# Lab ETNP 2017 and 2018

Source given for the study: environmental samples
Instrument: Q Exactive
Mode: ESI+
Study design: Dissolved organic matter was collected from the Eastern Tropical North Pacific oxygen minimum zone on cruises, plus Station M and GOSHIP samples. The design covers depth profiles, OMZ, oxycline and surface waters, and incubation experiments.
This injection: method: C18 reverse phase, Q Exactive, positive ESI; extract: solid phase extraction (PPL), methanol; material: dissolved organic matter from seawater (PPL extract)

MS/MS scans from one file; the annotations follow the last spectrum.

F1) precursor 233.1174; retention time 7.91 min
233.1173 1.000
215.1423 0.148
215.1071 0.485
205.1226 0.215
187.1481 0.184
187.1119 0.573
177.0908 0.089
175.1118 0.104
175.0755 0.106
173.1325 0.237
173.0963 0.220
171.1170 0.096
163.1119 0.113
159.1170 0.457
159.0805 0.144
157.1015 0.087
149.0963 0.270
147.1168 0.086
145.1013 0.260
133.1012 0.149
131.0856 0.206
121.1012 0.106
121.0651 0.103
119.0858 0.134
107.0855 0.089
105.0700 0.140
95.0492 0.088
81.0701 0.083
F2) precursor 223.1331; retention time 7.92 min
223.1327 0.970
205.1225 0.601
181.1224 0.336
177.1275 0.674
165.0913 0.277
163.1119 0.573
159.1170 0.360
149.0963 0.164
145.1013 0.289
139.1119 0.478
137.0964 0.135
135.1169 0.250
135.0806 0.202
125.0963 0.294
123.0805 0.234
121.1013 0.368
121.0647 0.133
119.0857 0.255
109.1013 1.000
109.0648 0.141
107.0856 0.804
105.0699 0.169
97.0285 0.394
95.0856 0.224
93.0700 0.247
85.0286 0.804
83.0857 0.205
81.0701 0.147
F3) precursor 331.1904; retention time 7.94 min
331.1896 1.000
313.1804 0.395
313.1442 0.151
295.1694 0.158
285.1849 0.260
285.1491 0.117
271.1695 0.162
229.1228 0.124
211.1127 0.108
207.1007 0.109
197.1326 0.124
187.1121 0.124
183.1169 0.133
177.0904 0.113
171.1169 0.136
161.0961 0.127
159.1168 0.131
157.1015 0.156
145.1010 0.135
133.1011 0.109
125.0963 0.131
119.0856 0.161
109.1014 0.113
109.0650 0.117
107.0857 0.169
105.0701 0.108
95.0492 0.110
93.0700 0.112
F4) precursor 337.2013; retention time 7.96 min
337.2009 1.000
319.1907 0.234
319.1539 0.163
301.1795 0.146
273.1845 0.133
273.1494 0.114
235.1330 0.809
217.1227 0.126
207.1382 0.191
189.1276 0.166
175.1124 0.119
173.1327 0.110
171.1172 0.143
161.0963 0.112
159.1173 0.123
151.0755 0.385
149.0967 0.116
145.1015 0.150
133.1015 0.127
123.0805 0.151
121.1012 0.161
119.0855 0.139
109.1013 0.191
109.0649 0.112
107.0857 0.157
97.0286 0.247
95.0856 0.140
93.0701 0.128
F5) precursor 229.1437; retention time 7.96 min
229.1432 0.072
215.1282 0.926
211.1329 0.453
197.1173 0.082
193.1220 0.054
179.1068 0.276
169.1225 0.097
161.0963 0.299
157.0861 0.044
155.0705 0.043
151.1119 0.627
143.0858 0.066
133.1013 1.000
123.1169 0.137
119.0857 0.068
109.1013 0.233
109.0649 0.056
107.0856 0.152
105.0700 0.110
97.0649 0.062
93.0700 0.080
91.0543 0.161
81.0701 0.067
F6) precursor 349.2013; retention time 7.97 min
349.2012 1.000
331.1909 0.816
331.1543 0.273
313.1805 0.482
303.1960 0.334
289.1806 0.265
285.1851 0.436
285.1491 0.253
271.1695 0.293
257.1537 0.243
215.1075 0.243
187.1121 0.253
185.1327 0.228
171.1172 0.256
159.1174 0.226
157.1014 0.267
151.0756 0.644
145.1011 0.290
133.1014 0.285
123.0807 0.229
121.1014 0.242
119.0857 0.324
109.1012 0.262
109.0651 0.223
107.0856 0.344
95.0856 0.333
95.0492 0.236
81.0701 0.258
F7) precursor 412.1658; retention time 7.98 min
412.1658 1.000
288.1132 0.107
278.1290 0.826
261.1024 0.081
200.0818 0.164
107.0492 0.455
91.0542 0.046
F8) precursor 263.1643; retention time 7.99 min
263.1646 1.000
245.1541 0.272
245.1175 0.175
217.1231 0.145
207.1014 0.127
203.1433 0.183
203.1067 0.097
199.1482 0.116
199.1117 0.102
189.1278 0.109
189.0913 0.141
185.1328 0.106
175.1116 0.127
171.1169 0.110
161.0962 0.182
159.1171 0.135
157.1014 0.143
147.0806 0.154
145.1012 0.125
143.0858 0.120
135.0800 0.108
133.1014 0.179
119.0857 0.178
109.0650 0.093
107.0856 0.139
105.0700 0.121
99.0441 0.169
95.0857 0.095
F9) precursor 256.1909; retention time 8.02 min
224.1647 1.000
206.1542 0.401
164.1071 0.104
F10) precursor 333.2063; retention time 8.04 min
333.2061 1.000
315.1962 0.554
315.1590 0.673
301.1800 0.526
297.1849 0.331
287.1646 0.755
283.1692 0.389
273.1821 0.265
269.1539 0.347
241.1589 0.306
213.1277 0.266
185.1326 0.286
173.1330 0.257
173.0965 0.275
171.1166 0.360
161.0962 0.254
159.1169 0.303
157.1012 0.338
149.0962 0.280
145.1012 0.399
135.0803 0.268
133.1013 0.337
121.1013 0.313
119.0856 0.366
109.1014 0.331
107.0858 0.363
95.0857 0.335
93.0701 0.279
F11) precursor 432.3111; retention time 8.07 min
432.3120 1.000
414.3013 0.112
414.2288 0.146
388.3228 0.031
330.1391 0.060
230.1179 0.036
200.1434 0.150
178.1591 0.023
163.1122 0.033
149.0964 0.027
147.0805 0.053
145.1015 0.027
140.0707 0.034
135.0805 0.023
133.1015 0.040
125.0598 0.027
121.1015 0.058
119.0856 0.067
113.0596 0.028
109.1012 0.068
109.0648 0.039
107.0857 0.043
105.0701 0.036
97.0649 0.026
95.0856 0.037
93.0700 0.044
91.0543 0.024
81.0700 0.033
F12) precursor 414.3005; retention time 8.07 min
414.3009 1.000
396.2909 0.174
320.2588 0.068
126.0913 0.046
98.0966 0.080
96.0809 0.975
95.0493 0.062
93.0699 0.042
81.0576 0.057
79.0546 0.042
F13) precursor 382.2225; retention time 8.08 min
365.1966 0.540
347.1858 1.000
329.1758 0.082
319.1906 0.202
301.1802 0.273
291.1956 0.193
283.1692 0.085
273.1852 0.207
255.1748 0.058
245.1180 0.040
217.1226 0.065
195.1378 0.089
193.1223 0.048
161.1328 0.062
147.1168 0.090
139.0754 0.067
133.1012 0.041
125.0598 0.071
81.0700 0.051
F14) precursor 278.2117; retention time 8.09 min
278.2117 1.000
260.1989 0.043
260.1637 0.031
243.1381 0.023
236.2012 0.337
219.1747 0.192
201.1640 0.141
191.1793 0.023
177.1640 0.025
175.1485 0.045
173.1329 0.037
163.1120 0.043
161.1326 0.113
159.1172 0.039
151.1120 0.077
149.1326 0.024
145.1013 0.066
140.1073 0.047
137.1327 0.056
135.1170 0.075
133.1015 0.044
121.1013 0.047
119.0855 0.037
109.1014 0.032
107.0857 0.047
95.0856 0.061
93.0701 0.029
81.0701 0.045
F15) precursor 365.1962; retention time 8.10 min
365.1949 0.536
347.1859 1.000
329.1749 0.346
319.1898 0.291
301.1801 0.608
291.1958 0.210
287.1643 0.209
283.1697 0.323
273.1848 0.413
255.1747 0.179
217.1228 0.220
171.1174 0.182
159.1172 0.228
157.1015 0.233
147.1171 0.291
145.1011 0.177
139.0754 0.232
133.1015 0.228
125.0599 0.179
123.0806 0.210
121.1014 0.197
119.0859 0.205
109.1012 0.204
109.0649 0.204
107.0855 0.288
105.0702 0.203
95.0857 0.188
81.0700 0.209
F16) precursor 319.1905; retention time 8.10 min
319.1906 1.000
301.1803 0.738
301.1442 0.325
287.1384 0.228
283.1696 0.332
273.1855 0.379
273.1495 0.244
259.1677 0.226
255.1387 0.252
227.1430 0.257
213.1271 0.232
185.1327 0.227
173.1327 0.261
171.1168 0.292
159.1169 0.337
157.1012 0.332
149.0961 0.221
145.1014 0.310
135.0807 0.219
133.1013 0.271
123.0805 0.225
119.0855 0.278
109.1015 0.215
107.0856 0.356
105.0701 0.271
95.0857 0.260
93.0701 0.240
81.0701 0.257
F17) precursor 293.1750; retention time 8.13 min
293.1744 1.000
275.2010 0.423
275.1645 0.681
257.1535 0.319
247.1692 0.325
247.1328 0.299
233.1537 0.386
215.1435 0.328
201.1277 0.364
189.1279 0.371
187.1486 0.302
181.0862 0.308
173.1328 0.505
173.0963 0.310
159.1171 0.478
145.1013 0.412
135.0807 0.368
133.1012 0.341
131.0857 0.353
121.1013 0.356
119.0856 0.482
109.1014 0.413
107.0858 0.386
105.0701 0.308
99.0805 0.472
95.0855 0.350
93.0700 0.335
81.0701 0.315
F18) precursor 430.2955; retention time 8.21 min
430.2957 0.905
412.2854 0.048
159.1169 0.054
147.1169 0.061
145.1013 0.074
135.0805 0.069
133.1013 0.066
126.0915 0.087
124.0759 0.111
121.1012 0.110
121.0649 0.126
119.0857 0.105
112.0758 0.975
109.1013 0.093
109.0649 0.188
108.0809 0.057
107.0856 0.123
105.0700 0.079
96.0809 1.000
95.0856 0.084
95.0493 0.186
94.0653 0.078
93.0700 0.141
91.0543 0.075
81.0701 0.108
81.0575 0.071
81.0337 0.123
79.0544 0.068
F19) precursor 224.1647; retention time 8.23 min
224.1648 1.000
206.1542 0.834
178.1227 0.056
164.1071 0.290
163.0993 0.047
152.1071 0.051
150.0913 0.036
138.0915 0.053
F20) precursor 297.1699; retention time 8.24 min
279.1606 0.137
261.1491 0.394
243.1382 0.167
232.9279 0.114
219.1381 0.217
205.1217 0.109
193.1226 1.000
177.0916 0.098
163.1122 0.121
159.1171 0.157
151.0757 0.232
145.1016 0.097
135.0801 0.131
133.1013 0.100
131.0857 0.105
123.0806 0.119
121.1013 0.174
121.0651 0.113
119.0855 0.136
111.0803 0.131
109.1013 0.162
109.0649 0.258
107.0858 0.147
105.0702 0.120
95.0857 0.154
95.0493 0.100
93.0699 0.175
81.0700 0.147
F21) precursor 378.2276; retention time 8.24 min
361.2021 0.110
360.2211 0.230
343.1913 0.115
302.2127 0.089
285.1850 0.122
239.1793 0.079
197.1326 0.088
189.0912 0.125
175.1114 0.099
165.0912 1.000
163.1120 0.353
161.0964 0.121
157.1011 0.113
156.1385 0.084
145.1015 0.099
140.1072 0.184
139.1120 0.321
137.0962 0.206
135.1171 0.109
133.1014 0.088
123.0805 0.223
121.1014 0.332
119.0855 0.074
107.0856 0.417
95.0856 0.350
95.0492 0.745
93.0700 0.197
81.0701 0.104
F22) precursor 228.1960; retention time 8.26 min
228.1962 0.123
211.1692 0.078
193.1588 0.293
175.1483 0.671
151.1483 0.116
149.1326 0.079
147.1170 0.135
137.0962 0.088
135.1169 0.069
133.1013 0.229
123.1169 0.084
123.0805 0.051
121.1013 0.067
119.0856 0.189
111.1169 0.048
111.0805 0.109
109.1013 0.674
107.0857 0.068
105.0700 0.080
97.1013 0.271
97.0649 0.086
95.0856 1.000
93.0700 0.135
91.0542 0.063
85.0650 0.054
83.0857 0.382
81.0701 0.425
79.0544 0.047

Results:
F1 (233.1174): Ion formula C14H17O3+; adduct and structure open. (p = 1.00).
Peak formulas, by exact mass: m/z 81.0701 C6H9+; m/z 95.0492 C6H7O+; m/z 105.0700 C8H9+; m/z 107.0855 C8H11+; m/z 119.0858 C9H11+; m/z 121.0651 C8H9O+; m/z 131.0856 C10H11+; m/z 147.1168 C11H15+ (loss of C3H2O3); m/z 149.0963 C10H13O+ (loss of C4H4O2); m/z 157.1015 C12H13+ (loss of C2H4O3); m/z 159.0805 C11H11O+ (loss of C3H6O2); m/z 159.1170 C12H15+ (loss of C2H2O3); m/z 163.1119 C11H15O+ (loss of C3H2O2); m/z 171.1170 C13H15+ (loss of CH2O3); m/z 173.0963 C12H13O+ (loss of C2H4O2); m/z 175.0755 C11H11O2+ (loss of C3H6O); m/z 175.1118 C12H15O+ (loss of C2H2O2); m/z 177.0908 C11H13O2+ (loss of C3H4O); m/z 187.1119 C13H15O+ (loss of CH2O2); m/z 205.1226 C13H17O2+ (loss of CO); m/z 215.1071 C14H15O2+ (loss of H2O); m/z 233.1173 C14H17O3+ (precursor)
F2 (223.1331): Ion formula C13H19O3+; adduct and structure open. (p = 1.00).
Peak formulas, by exact mass: m/z 81.0701 C6H9+; m/z 83.0857 C6H11+; m/z 85.0286 C4H5O2+; m/z 93.0700 C7H9+; m/z 95.0856 C7H11+; m/z 97.0285 C5H5O2+; m/z 105.0699 C8H9+; m/z 107.0856 C8H11+; m/z 109.0648 C7H9O+; m/z 109.1013 C8H13+; m/z 119.0857 C9H11+; m/z 121.0647 C8H9O+; m/z 123.0805 C8H11O+; m/z 125.0963 C8H13O+ (loss of C5H6O2); m/z 135.0806 C9H11O+ (loss of C4H8O2); m/z 135.1169 C10H15+ (loss of C3H4O3); m/z 137.0964 C9H13O+ (loss of C4H6O2); m/z 139.1119 C9H15O+ (loss of C4H4O2); m/z 149.0963 C10H13O+ (loss of C3H6O2); m/z 159.1170 C12H15+ (loss of CH2O2 + H2O); m/z 163.1119 C11H15O+ (loss of C2H4O2); m/z 165.0913 C10H13O2+ (loss of C3H6O); m/z 177.1275 C12H17O+ (loss of CH2O2); m/z 181.1224 C11H17O2+ (loss of C2H2O); m/z 205.1225 C13H17O2+ (loss of H2O); m/z 223.1327 C13H19O3+ (precursor)
F3 (331.1904): Ion formula C20H27O4+; adduct and structure open.
Peak formulas, by exact mass: m/z 93.0700 C7H9+; m/z 95.0492 C6H7O+; m/z 105.0701 C8H9+; m/z 107.0857 C8H11+; m/z 109.0650 C7H9O+; m/z 109.1014 C8H13+; m/z 119.0856 C9H11+; m/z 125.0963 C8H13O+; m/z 157.1015 C12H13+; m/z 159.1168 C12H15+; m/z 161.0961 C11H13O+; m/z 171.1169 C13H15+; m/z 177.0904 C11H13O2+; m/z 183.1169 C14H15+; m/z 187.1121 C13H15O+; m/z 197.1326 C15H17+; m/z 211.1127 C15H15O+; m/z 229.1228 C15H17O2+; m/z 271.1695 C18H23O2+ (loss of C2H4O2); m/z 285.1491 C18H21O3+ (loss of C2H6O); m/z 285.1849 C19H25O2+ (loss of CH2O2); m/z 295.1694 C20H23O2+ (loss of 2 H2O); m/z 313.1804 C20H25O3+ (loss of H2O); m/z 331.1896 C20H27O4+ (precursor)
F4 (337.2013): Ion formula C19H29O5+; adduct and structure open. (p = 1.00).
Peak formulas, by exact mass: m/z 93.0701 C7H9+; m/z 95.0856 C7H11+; m/z 97.0286 C5H5O2+; m/z 107.0857 C8H11+; m/z 109.0649 C7H9O+; m/z 109.1013 C8H13+; m/z 119.0855 C9H11+; m/z 123.0805 C8H11O+; m/z 149.0967 C10H13O+; m/z 151.0755 C9H11O2+; m/z 159.1173 C12H15+; m/z 161.0963 C11H13O+; m/z 171.1172 C13H15+; m/z 173.1327 C13H17+; m/z 175.1124 C12H15O+; m/z 189.1276 C13H17O+; m/z 207.1382 C13H19O2+; m/z 217.1227 C14H17O2+; m/z 235.1330 C14H19O3+; m/z 273.1494 C17H21O3+ (loss of C2H8O2); m/z 273.1845 C18H25O2+ (loss of CH2O2 + H2O); m/z 301.1795 C19H25O3+ (loss of 2 H2O); m/z 319.1907 C19H27O4+ (loss of H2O); m/z 337.2009 C19H29O5+ (precursor)
F5 (229.1437): C12H21O4+; most likely C12H20O4 as [M+H]+. No structure assigned.
Peak formulas, by exact mass: m/z 81.0701 C6H9+; m/z 91.0543 C7H7+; m/z 93.0700 C7H9+; m/z 97.0649 C6H9O+; m/z 105.0700 C8H9+; m/z 107.0856 C8H11+; m/z 109.0649 C7H9O+; m/z 109.1013 C8H13+; m/z 119.0857 C9H11+; m/z 123.1169 C9H15+; m/z 143.0858 C11H11+ (loss of CH10O4); m/z 151.1119 C10H15O+ (loss of C2H6O3); m/z 155.0705 C8H11O3+ (loss of C4H10O); m/z 157.0861 C8H13O3+ (loss of C4H8O); m/z 161.0963 C11H13O+ (loss of CH8O3); m/z 169.1225 C10H17O2+ (loss of C2H4O2); m/z 179.1068 C11H15O2+ (loss of CH6O2); m/z 193.1220 C12H17O2+ (loss of 2 H2O); m/z 197.1173 C11H17O3+ (loss of CH4O); m/z 211.1329 C12H19O3+ (loss of H2O); m/z 215.1282 C11H19O4+ (loss of CH2); m/z 229.1432 C12H21O4+ (precursor)
F6 (349.2013): Ion formula C20H29O5+; adduct and structure open.
Peak formulas, by exact mass: m/z 81.0701 C6H9+; m/z 95.0492 C6H7O+; m/z 95.0856 C7H11+; m/z 107.0856 C8H11+; m/z 109.0651 C7H9O+; m/z 109.1012 C8H13+; m/z 119.0857 C9H11+; m/z 123.0807 C8H11O+; m/z 151.0756 C9H11O2+; m/z 157.1014 C12H13+; m/z 159.1174 C12H15+; m/z 171.1172 C13H15+; m/z 185.1327 C14H17+; m/z 187.1121 C13H15O+; m/z 215.1075 C14H15O2+; m/z 257.1537 C17H21O2+ (loss of C3H8O3); m/z 271.1695 C18H23O2+ (loss of C2H6O3); m/z 285.1491 C18H21O3+ (loss of C2H8O2); m/z 285.1851 C19H25O2+ (loss of CH2O2 + H2O); m/z 289.1806 C18H25O3+ (loss of C2H4O2); m/z 303.1960 C19H27O3+ (loss of CH2O2); m/z 313.1805 C20H25O3+ (loss of 2 H2O); m/z 331.1909 C20H27O4+ (loss of H2O); m/z 349.2012 C20H29O5+ (precursor)
F7 (412.1658): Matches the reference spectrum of Coelenteramide. Formula C25H21N3O3, ion [M+H]+, structure O=C(Cc1ccc(O)cc1)Nc1ncc(-c2ccc(O)cc2)nc1Cc1ccccc1. Stereochemistry is not determined. Compound class: Benzenoids > Benzene and substituted derivatives.
Peak formulas, by exact mass: m/z 91.0542 C7H7+ benzyl/tropylium; m/z 107.0492 C7H7O+ hydroxybenzyl; m/z 200.0818 C11H10N3O+; m/z 261.1024 C17H13N2O+; m/z 278.1290 C17H16N3O+; m/z 288.1132 C18H14N3O+; m/z 412.1658 C25H22N3O3+ (precursor)
F8 (263.1643): Ion formula C16H23O3+; adduct and structure open.
Peak formulas, by exact mass: m/z 95.0857 C7H11+; m/z 99.0441 C5H7O2+; m/z 105.0700 C8H9+; m/z 107.0856 C8H11+; m/z 109.0650 C7H9O+; m/z 119.0857 C9H11+; m/z 135.0800 C9H11O+; m/z 143.0858 C11H11+; m/z 147.0806 C10H11O+; m/z 157.1014 C12H13+; m/z 159.1171 C12H15+; m/z 161.0962 C11H13O+; m/z 171.1169 C13H15+ (loss of C3H8O3); m/z 175.1116 C12H15O+ (loss of C4H8O2); m/z 185.1328 C14H17+ (loss of C2H6O3); m/z 189.0913 C12H13O2+ (loss of C4H10O); m/z 189.1278 C13H17O+ (loss of C3H6O2); m/z 199.1117 C14H15O+ (loss of C2H8O2); m/z 199.1482 C15H19+ (loss of CH2O2 + H2O); m/z 203.1067 C13H15O2+ (loss of C3H8O); m/z 203.1433 C14H19O+ (loss of C2H4O2); m/z 207.1014 C12H15O3+ (loss of C4H8); m/z 217.1231 C14H17O2+ (loss of C2H6O); m/z 245.1541 C16H21O2+ (loss of H2O); m/z 263.1646 C16H23O3+ (precursor)
F9 (256.1909): C14H26NO3+; most likely C14H25NO3 as [M+H]+. No structure assigned.
Peak formulas, by exact mass: m/z 206.1542 C13H20NO+ (loss of CH6O2); m/z 224.1647 C13H22NO2+ (loss of CH4O)
F10 (333.2063): Ion formula C20H29O4+; adduct and structure open.
Peak formulas, by exact mass: m/z 93.0701 C7H9+; m/z 95.0857 C7H11+; m/z 107.0858 C8H11+; m/z 109.1014 C8H13+; m/z 119.0856 C9H11+; m/z 135.0803 C9H11O+; m/z 149.0962 C10H13O+; m/z 157.1012 C12H13+; m/z 159.1169 C12H15+; m/z 161.0962 C11H13O+; m/z 171.1166 C13H15+; m/z 173.0965 C12H13O+; m/z 173.1330 C13H17+; m/z 185.1326 C14H17+; m/z 213.1277 C15H17O+; m/z 241.1589 C17H21O+ (loss of C3H8O3); m/z 269.1539 C18H21O2+ (loss of C2H8O2); m/z 283.1692 C19H23O2+ (loss of CH6O2); m/z 287.1646 C18H23O3+ (loss of C2H6O); m/z 297.1849 C20H25O2+ (loss of 2 H2O); m/z 301.1800 C19H25O3+ (loss of CH4O); m/z 315.1962 C20H27O3+ (loss of H2O); m/z 333.2061 C20H29O4+ (precursor)
F11 (432.3111): Ion formula C26H42NO4+; adduct and structure open.
Peak formulas, by exact mass: m/z 81.0700 C6H9+; m/z 91.0543 C7H7+; m/z 93.0700 C7H9+; m/z 95.0856 C7H11+; m/z 97.0649 C6H9O+; m/z 105.0701 C8H9+; m/z 107.0857 C8H11+; m/z 109.0648 C7H9O+; m/z 109.1012 C8H13+; m/z 113.0596 C6H9O2+; m/z 119.0856 C9H11+; m/z 125.0598 C7H9O2+; m/z 135.0805 C9H11O+; m/z 140.0707 C7H10NO2+; m/z 147.0805 C10H11O+; m/z 149.0964 C10H13O+; m/z 163.1122 C11H15O+; m/z 178.1591 C12H20N+; m/z 200.1434 C14H18N+; m/z 230.1179 C14H16NO2+; m/z 388.3228 C25H42NO2+ (loss of CO2); m/z 414.3013 C26H40NO3+ (loss of H2O); m/z 432.3120 C26H42NO4+ (precursor)
F12 (414.3005): Ion formula C26H40NO3+; adduct and structure open.
Peak formulas, by exact mass: m/z 79.0546 C6H7+; m/z 93.0699 C7H9+; m/z 95.0493 C6H7O+; m/z 96.0809 C6H10N+; m/z 98.0966 C6H12N+; m/z 126.0913 C7H12NO+; m/z 320.2588 C20H34NO2+ (loss of C6H6O); m/z 396.2909 C26H38NO2+ (loss of H2O); m/z 414.3009 C26H40NO3+ (precursor)
F13 (382.2225): C20H32NO6+; most likely C20H28O6 as [M+NH4]+. No structure assigned.
Peak formulas, by exact mass: m/z 81.0700 C6H9+; m/z 125.0598 C7H9O2+; m/z 139.0754 C8H11O2+; m/z 147.1168 C11H15+; m/z 161.1328 C12H17+; m/z 193.1223 C12H17O2+; m/z 195.1378 C12H19O2+; m/z 217.1226 C14H17O2+; m/z 255.1748 C18H23O+; m/z 273.1852 C18H25O2+; m/z 283.1692 C19H23O2+ (loss of CH9NO4); m/z 291.1956 C18H27O3+ (loss of C2H5NO3); m/z 301.1802 C19H25O3+ (loss of CH7NO3); m/z 319.1906 C19H27O4+ (loss of CH5NO2); m/z 329.1758 C20H25O4+ (loss of 2 H2O + NH3); m/z 347.1858 C20H27O5+ (loss of H2O + NH3); m/z 365.1966 C20H29O6+ (loss of NH3)
F14 (278.2117): C17H28NO2+; most likely C17H27NO2 as [M+H]+. No structure assigned. (p = 0.90).
Peak formulas, by exact mass: m/z 81.0701 C6H9+; m/z 93.0701 C7H9+; m/z 95.0856 C7H11+; m/z 107.0857 C8H11+; m/z 109.1014 C8H13+; m/z 119.0855 C9H11+; m/z 135.1170 C10H15+; m/z 137.1327 C10H17+; m/z 140.1073 C8H14NO+; m/z 149.1326 C11H17+; m/z 151.1120 C10H15O+; m/z 159.1172 C12H15+; m/z 161.1326 C12H17+; m/z 163.1120 C11H15O+; m/z 173.1329 C13H17+; m/z 175.1485 C13H19+; m/z 177.1640 C13H21+; m/z 191.1793 C14H23+ (loss of C3H5NO2); m/z 201.1640 C15H21+ (loss of C2H7NO2); m/z 219.1747 C15H23O+ (loss of C2H5NO); m/z 236.2012 C15H26NO+ (loss of C2H2O); m/z 278.2117 C17H28NO2+ (precursor)
F15 (365.1962): Ion formula C20H29O6+; adduct and structure open. Co-elutes with F13, which gives this ion as a fragment: possibly formed in the source.
Peak formulas, by exact mass: m/z 81.0700 C6H9+; m/z 95.0857 C7H11+; m/z 105.0702 C8H9+; m/z 107.0855 C8H11+; m/z 109.0649 C7H9O+; m/z 109.1012 C8H13+; m/z 119.0859 C9H11+; m/z 123.0806 C8H11O+; m/z 125.0599 C7H9O2+; m/z 139.0754 C8H11O2+; m/z 147.1171 C11H15+; m/z 157.1015 C12H13+; m/z 159.1172 C12H15+; m/z 171.1174 C13H15+; m/z 217.1228 C14H17O2+; m/z 255.1747 C18H23O+; m/z 273.1848 C18H25O2+ (loss of C2H4O4); m/z 283.1697 C19H23O2+ (loss of CH6O4); m/z 287.1643 C18H23O3+ (loss of C2H6O3); m/z 291.1958 C18H27O3+ (loss of C2H2O3); m/z 301.1801 C19H25O3+ (loss of CH2O2 + H2O); m/z 319.1898 C19H27O4+ (loss of CH2O2); m/z 329.1749 C20H25O4+ (loss of 2 H2O); m/z 347.1859 C20H27O5+ (loss of H2O); m/z 365.1949 C20H29O6+ (precursor)
F16 (319.1905): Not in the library, but it fragments like parthenolide (C=C1C(=O)OC2C1CCC(C)=CCCC1(C)OC21) offset by +70.0419 = +C4H6O. Ion C19H27O4+, neutral C19H26O4. The formula is firmer than the structure. Possibly an in-source product of F13.
Peak formulas, by exact mass: m/z 81.0701 C6H9+; m/z 93.0701 C7H9+; m/z 95.0857 C7H11+; m/z 105.0701 C8H9+; m/z 107.0856 C8H11+; m/z 109.1015 C8H13+; m/z 119.0855 C9H11+; m/z 123.0805 C8H11O+; m/z 149.0961 C10H13O+; m/z 157.1012 C12H13+; m/z 159.1169 C12H15+; m/z 171.1168 C13H15+; m/z 185.1327 C14H17+; m/z 213.1271 C15H17O+; m/z 227.1430 C16H19O+ (loss of C3H8O3); m/z 273.1495 C17H21O3+ (loss of C2H6O); m/z 273.1855 C18H25O2+ (loss of CH2O2); m/z 283.1696 C19H23O2+ (loss of 2 H2O); m/z 301.1803 C19H25O3+ (loss of H2O); m/z 319.1906 C19H27O4+ (precursor)
F17 (293.1750): Ion formula C17H25O4+; adduct and structure open. (p = 1.00).
Peak formulas, by exact mass: m/z 81.0701 C6H9+; m/z 93.0700 C7H9+; m/z 95.0855 C7H11+; m/z 99.0805 C6H11O+; m/z 105.0701 C8H9+; m/z 107.0858 C8H11+; m/z 109.1014 C8H13+; m/z 119.0856 C9H11+; m/z 131.0857 C10H11+; m/z 135.0807 C9H11O+; m/z 159.1171 C12H15+; m/z 173.0963 C12H13O+; m/z 173.1328 C13H17+; m/z 181.0862 C10H13O3+; m/z 187.1486 C14H19+; m/z 189.1279 C13H17O+; m/z 201.1277 C14H17O+ (loss of C3H8O3); m/z 215.1435 C15H19O+ (loss of C2H6O3); m/z 233.1537 C15H21O2+ (loss of C2H4O2); m/z 247.1328 C15H19O3+ (loss of C2H6O); m/z 247.1692 C16H23O2+ (loss of CH2O2); m/z 257.1535 C17H21O2+ (loss of 2 H2O); m/z 275.1645 C17H23O3+ (loss of H2O); m/z 293.1744 C17H25O4+ (precursor)
F18 (430.2955): Ion formula C26H40NO4+; adduct and structure open.
Peak formulas, by exact mass: m/z 79.0544 C6H7+; m/z 81.0337 C5H5O+; m/z 81.0701 C6H9+; m/z 91.0543 C7H7+; m/z 93.0700 C7H9+; m/z 94.0653 C6H8N+; m/z 95.0493 C6H7O+; m/z 95.0856 C7H11+; m/z 96.0809 C6H10N+; m/z 105.0700 C8H9+; m/z 107.0856 C8H11+; m/z 108.0809 C7H10N+; m/z 109.0649 C7H9O+; m/z 109.1013 C8H13+; m/z 112.0758 C6H10NO+; m/z 119.0857 C9H11+; m/z 121.0649 C8H9O+; m/z 124.0759 C7H10NO+; m/z 126.0915 C7H12NO+; m/z 135.0805 C9H11O+; m/z 147.1169 C11H15+; m/z 159.1169 C12H15+; m/z 412.2854 C26H38NO3+ (loss of H2O); m/z 430.2957 C26H40NO4+ (precursor)
F19 (224.1647): C13H22NO2+; most likely C13H21NO2 as [M+H]+. No structure assigned.
Peak formulas, by exact mass: m/z 138.0915 C8H12NO+ (loss of C5H10O); m/z 150.0913 C9H12NO+ (loss of C4H10O); m/z 152.1071 C9H14NO+ (loss of C4H8O); m/z 164.1071 C10H14NO+ (loss of C3H8O); m/z 178.1227 C11H16NO+ (loss of C2H6O); m/z 206.1542 C13H20NO+ (loss of H2O); m/z 224.1648 C13H22NO2+ (precursor)
F20 (297.1699): Ion formula C16H25O5+; adduct and structure open.
Peak formulas, by exact mass: m/z 81.0700 C6H9+; m/z 93.0699 C7H9+; m/z 95.0493 C6H7O+; m/z 95.0857 C7H11+; m/z 105.0702 C8H9+; m/z 107.0858 C8H11+; m/z 109.0649 C7H9O+; m/z 109.1013 C8H13+; m/z 111.0803 C7H11O+; m/z 119.0855 C9H11+; m/z 121.0651 C8H9O+; m/z 123.0806 C8H11O+; m/z 131.0857 C10H11+; m/z 135.0801 C9H11O+; m/z 151.0757 C9H11O2+; m/z 159.1171 C12H15+; m/z 163.1122 C11H15O+; m/z 177.0916 C11H13O2+; m/z 193.1226 C12H17O2+; m/z 205.1217 C13H17O2+ (loss of C3H8O3); m/z 219.1381 C14H19O2+ (loss of C2H6O3); m/z 243.1382 C16H19O2+ (loss of 3 H2O); m/z 261.1491 C16H21O3+ (loss of 2 H2O)
F21 (378.2276): Ion formula C21H32NO5+; adduct and structure open. (p = 0.97).
Peak formulas, by exact mass: m/z 81.0701 C6H9+; m/z 93.0700 C7H9+; m/z 95.0492 C6H7O+; m/z 95.0856 C7H11+; m/z 107.0856 C8H11+; m/z 119.0855 C9H11+; m/z 123.0805 C8H11O+; m/z 135.1171 C10H15+; m/z 137.0962 C9H13O+; m/z 139.1120 C9H15O+; m/z 140.1072 C8H14NO+; m/z 156.1385 C9H18NO+; m/z 157.1011 C12H13+; m/z 161.0964 C11H13O+; m/z 163.1120 C11H15O+; m/z 165.0912 C10H13O2+; m/z 175.1114 C12H15O+; m/z 189.0912 C12H13O2+; m/z 197.1326 C15H17+; m/z 239.1793 C18H23+; m/z 285.1850 C19H25O2+ (loss of C2H7NO3); m/z 302.2127 C19H28NO2+ (loss of C2H4O3); m/z 343.1913 C21H27O4+ (loss of H2O + NH3); m/z 361.2021 C21H29O5+ (loss of NH3)
F22 (228.1960): Ion formula C13H26NO2+; adduct and structure open. (p = 1.00).
Peak formulas, by exact mass: m/z 79.0544 C6H7+; m/z 81.0701 C6H9+; m/z 83.0857 C6H11+; m/z 85.0650 C5H9O+; m/z 91.0542 C7H7+; m/z 93.0700 C7H9+; m/z 95.0856 C7H11+; m/z 97.0649 C6H9O+; m/z 97.1013 C7H13+; m/z 105.0700 C8H9+; m/z 107.0857 C8H11+; m/z 109.1013 C8H13+; m/z 111.0805 C7H11O+; m/z 111.1169 C8H15+; m/z 119.0856 C9H11+; m/z 123.0805 C8H11O+; m/z 123.1169 C9H15+; m/z 135.1169 C10H15+ (loss of C3H11NO2); m/z 147.1170 C11H15+ (loss of C2H11NO2); m/z 149.1326 C11H17+ (loss of C2H9NO2); m/z 151.1483 C11H19+ (loss of C2H7NO2); m/z 175.1483 C13H19+ (loss of 2 H2O + NH3); m/z 193.1588 C13H21O+ (loss of H2O + NH3); m/z 211.1692 C13H23O2+ (loss of NH3); m/z 228.1962 C13H26NO2+ (precursor)
